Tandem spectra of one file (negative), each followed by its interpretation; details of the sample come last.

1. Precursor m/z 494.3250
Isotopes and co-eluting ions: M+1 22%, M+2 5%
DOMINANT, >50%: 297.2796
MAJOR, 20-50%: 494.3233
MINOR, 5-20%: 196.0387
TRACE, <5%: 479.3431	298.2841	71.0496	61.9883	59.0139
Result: Fragments: 297.2796 C19H37O2-, 196.0387 C5H11NO5P-, 59.0139 C2H3O2-. Level 3: LPE 19:0 | C24H50NO7P | [M-H]-. RT = 265 s Energy setting: 30.

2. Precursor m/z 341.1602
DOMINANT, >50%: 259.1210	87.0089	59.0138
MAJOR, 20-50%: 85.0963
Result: Assigned ions: 87.0089 C3H3O3-, 59.0138 C2H3O2-. Composition C17H25O7-; not identified further. RT = 310 s Energy setting: 30.

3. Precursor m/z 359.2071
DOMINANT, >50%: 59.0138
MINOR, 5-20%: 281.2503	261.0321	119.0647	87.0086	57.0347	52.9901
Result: Peaks explained: 87.0086 C3H3O3-, 59.0138 C2H3O2-, 57.0347 C3H5O-. Composition C18H31O7-; not identified further. RT = 290 s Energy setting: 30.

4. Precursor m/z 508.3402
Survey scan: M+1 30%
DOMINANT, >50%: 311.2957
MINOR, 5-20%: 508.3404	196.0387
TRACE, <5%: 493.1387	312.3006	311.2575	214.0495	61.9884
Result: Main product ions: 311.2957 C20H39O2-, 196.0387 C5H11NO5P-. lysophosphatidylethanolamine; LPE 20:0; C25H52NO7P; [M-H]-. RT = 306 s Energy setting: 30.

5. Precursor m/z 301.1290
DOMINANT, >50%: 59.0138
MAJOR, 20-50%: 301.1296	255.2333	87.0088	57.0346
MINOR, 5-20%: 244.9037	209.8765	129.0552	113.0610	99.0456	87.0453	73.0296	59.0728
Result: Peaks explained: 87.0088 C3H3O3-, 59.0138 C2H3O2-, 57.0346 C3H5O-. Composition C14H21O7-; not identified further. RT = 292 s Energy setting: 30.

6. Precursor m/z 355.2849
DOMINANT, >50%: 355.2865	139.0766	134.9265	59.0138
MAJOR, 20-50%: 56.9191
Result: Fragment formulas: 139.0766 C8H11O2-, 59.0138 C2H3O2-. Composition C21H39O4-; not identified further. RT = 305 s Energy setting: 30.

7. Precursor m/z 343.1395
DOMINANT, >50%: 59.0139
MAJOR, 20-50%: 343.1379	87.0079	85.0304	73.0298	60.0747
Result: Fragments: 87.0079 C3H3O3-, 85.0304 C4H5O2-, 73.0298 C3H5O2-, 59.0139 C2H3O2-. Composition C16H23O8-; not identified further. RT = 307 s Energy setting: 30.

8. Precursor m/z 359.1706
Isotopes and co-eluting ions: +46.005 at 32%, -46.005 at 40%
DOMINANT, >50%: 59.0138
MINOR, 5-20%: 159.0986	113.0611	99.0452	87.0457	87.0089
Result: Composition C17H27O8-; not identified further. RT = 294 s Energy setting: 30.

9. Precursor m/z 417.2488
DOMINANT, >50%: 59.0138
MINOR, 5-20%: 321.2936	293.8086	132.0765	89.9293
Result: Composition C21H37O8-; not identified further. RT = 305 s Energy setting: 30.

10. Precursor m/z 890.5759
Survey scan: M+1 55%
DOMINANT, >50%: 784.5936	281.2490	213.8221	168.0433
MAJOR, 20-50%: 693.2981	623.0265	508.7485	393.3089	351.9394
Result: Unknown. RT = 302 s Energy setting: 30.

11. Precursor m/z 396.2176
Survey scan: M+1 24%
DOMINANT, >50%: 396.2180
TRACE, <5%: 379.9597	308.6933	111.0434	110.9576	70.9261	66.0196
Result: Unassigned. RT = 268 s Energy setting: 30.

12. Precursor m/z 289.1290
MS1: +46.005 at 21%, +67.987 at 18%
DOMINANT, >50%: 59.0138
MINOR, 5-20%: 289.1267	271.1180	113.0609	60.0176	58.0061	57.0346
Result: Assigned ions: 113.0609 C6H9O2-, 59.0138 C2H3O2-. Ion formula probably C13H21O7-. RT = 297 s Energy setting: 30.

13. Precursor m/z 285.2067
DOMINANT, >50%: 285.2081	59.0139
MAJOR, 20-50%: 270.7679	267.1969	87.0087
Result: Main product ions: 267.1969 C16H27O3-, 87.0087 C3H3O3-, 59.0139 C2H3O2-. Composition C16H29O4-; not identified further. RT = 295 s Energy setting: 30.

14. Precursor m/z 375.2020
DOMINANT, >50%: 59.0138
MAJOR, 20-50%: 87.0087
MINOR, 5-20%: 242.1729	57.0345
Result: Main product ions: 87.0087 C3H3O3-, 59.0138 C2H3O2-, 57.0345 C3H5O-. Composition C18H31O8-; not identified further. RT = 297 s Energy setting: 30.

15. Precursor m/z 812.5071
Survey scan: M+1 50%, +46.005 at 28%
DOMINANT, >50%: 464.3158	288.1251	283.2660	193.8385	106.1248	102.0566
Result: No confident match or formula. RT = 306 s Energy setting: 30.

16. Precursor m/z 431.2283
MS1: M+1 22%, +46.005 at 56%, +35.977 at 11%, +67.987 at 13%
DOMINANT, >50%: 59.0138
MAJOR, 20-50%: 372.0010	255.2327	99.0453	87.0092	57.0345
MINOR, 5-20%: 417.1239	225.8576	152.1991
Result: Assigned ions: 87.0092 C3H3O3-, 59.0138 C2H3O2-. Composition C21H35O9-; not identified further. RT = 265 s Energy setting: 30.

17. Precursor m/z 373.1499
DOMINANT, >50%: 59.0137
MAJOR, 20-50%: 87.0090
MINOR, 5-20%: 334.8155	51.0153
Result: Composition C17H25O9-; not identified further. RT = 268 s Energy setting: 30.

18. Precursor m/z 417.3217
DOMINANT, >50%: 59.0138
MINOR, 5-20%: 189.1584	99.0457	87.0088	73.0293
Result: Composition C23H45O6-; not identified further. RT = 283 s Energy setting: 30.

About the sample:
Acquired on: Thermo Orbitrap ID-X Tribrid
Run type: pooled QC
Method: negative mode lipidomics, C18
Sample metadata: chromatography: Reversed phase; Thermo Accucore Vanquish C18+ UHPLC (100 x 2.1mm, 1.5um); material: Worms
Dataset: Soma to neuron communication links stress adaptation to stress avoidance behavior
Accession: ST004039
